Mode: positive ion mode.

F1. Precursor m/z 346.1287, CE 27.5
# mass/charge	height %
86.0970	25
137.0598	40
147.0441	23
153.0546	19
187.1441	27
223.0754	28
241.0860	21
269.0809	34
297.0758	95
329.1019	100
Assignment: Composition C18H20NO6+; not identified further. (p = 0.97).
Peak formulas, by exact mass: 329.1019 = C18H17O6+ (loss of NH3); 297.0758 = C17H13O5+ (loss of CH7NO); 269.0809 = C16H13O4+ (loss of C2H7NO2); 241.0860 = C15H13O3+; 223.0754 = C15H11O2+; 153.0546 = C8H9O3+; 147.0441 = C9H7O2+; 137.0598 = C8H9O2+

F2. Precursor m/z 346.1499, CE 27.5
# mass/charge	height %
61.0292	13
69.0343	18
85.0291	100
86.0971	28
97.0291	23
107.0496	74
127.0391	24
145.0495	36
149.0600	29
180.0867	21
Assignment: Composition C15H24NO8+; not identified further. (p = 1.00).
Peak formulas, by exact mass: 180.0867 = C6H14NO5+; 149.0600 = C9H9O2+; 145.0495 = C6H9O4+; 127.0391 = C6H7O3+; 107.0496 = C7H7O+; 97.0291 = C5H5O2+; 85.0291 = C4H5O2+; 69.0343 = C4H5O+; 61.0292 = C2H5O2+

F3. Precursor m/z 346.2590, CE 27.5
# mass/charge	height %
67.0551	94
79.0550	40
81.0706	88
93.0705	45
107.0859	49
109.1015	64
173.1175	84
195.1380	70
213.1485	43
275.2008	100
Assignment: Ion C18H36NO5+, likely [M+NH4]+ of C18H32O5; structure open. Likely class: Fatty Acyls. (p = 0.96).
Peak formulas, by exact mass: 275.2008 = C18H27O2+ (loss of H9NO3); 213.1485 = C12H21O3+; 173.1175 = C9H17O3+; 109.1015 = C8H13+; 107.0859 = C8H11+; 93.0705 = C7H9+; 81.0706 = C6H9+; 79.0550 = C6H7+; 67.0551 = C5H7+

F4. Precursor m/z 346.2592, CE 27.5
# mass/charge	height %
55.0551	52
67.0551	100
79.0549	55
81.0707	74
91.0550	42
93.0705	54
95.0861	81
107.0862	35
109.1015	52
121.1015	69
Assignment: Ion C18H36NO5+, likely [M+NH4]+ of C18H32O5; structure open. (p = 0.96).
Peak formulas, by exact mass: 121.1015 = C9H13+; 109.1015 = C8H13+; 107.0862 = C8H11+; 95.0861 = C7H11+; 93.0705 = C7H9+; 91.0550 = C7H7+; 81.0707 = C6H9+; 79.0549 = C6H7+; 67.0551 = C5H7+; 55.0551 = C4H7+

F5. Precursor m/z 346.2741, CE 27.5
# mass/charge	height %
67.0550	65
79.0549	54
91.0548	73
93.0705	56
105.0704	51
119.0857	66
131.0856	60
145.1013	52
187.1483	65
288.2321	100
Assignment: Ion C22H36NO2+, likely [M+H]+ of C22H35NO2; structure open. (p = 0.72).
Peak formulas, by exact mass: 288.2321 = C19H30NO+ (loss of C3H6O); 187.1483 = C14H19+; 145.1013 = C11H13+; 131.0856 = C10H11+; 119.0857 = C9H11+; 105.0704 = C8H9+; 93.0705 = C7H9+; 91.0548 = C7H7+; 79.0549 = C6H7+; 67.0550 = C5H7+

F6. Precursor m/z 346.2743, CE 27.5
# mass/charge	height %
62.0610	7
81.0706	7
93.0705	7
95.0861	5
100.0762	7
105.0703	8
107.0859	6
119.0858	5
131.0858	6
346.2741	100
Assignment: NAE 20:5, C22H35NO2, [M+H]+; N-acylethanolamine by its class-specific fragments.
Peak formulas, by exact mass: 346.2741 = C22H36NO2+ (precursor); 131.0858 = C10H11+; 119.0858 = C9H11+; 107.0859 = C8H11+; 105.0703 = C8H9+; 100.0762 = C5H10NO+; 95.0861 = C7H11+; 93.0705 = C7H9+; 81.0706 = C6H9+; 62.0610 = C2H8NO+

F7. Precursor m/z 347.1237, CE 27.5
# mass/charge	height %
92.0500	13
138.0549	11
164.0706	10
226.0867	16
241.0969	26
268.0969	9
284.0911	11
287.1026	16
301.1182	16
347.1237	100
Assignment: Ion C17H19N2O6+, likely [M+H]+ of C17H18N2O6; structure open. (p = 0.79).
Peak formulas, by exact mass: 347.1237 = C17H19N2O6+ (precursor); 301.1182 = C16H17N2O4+ (loss of CH2O2); 287.1026 = C15H15N2O4+ (loss of C2H4O2); 268.0969 = C16H14NO3+ (loss of CH5NO3); 241.0969 = C14H13N2O2+; 226.0867 = C14H12NO2+; 164.0706 = C9H10NO2+; 138.0549 = C7H8NO2+; 92.0500 = C6H6N+

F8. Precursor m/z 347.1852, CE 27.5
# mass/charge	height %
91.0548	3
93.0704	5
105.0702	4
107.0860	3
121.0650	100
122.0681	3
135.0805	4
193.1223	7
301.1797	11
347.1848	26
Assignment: Composition C20H27O5+; not identified further. (p = 1.00).
Peak formulas, by exact mass: 347.1848 = C20H27O5+ (precursor); 301.1797 = C19H25O3+ (loss of CH2O2); 193.1223 = C12H17O2+; 135.0805 = C9H11O+; 121.0650 = C8H9O+; 105.0702 = C8H9+; 93.0704 = C7H9+

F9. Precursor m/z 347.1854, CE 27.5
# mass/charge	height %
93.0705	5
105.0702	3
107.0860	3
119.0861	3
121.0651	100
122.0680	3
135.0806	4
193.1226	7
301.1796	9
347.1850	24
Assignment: Composition C20H27O5+; not identified further. (p = 1.00).
Peak formulas, by exact mass: 347.1850 = C20H27O5+ (precursor); 301.1796 = C19H25O3+ (loss of CH2O2); 193.1226 = C12H17O2+; 135.0806 = C9H11O+; 121.0651 = C8H9O+; 93.0705 = C7H9+

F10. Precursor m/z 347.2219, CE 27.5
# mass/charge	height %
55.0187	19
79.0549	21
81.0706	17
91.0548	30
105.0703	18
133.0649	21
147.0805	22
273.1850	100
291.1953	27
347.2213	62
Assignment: Composition C21H31O4+; not identified further. (p = 1.00).
Peak formulas, by exact mass: 347.2213 = C21H31O4+ (precursor); 291.1953 = C18H27O3+ (loss of C3H4O); 273.1850 = C18H25O2+ (loss of C3H6O2); 147.0805 = C10H11O+; 133.0649 = C9H9O+; 105.0703 = C8H9+; 91.0548 = C7H7+; 81.0706 = C6H9+; 79.0549 = C6H7+; 55.0187 = C3H3O+

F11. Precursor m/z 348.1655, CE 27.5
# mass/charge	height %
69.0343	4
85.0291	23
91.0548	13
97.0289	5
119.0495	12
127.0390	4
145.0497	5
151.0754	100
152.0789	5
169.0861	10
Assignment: Formula C15H22O8, ion [M+NH4]+. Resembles Homovanillyl alcohol 4-O-glucoside (COc1cc(CCO)ccc1OC1OC(CO)C(O)C(O)C1O) but not peak for peak; possibly an isomer. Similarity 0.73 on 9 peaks.
Peak formulas, by exact mass: 169.0861 = C9H13O3+; 151.0754 = C9H11O2+; 145.0497 = C6H9O4+; 119.0495 = C8H7O+; 91.0548 = C7H7+; 85.0291 = C4H5O2+

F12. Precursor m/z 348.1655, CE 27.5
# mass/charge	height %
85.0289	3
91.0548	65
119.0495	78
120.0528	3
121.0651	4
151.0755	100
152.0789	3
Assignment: Ion C15H26NO8+, likely [M+NH4]+ of C15H22O8; structure open. (p = 0.99).
Peak formulas, by exact mass: 151.0755 = C9H11O2+; 121.0651 = C8H9O+; 119.0495 = C8H7O+; 91.0548 = C7H7+

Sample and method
Species named by the depositors: Sagittaria trifolia
Mass spectrometer: Q Exactive
Project: Reference metabolome of Sagittaria trifolia, several tissues, redundant spectra removed
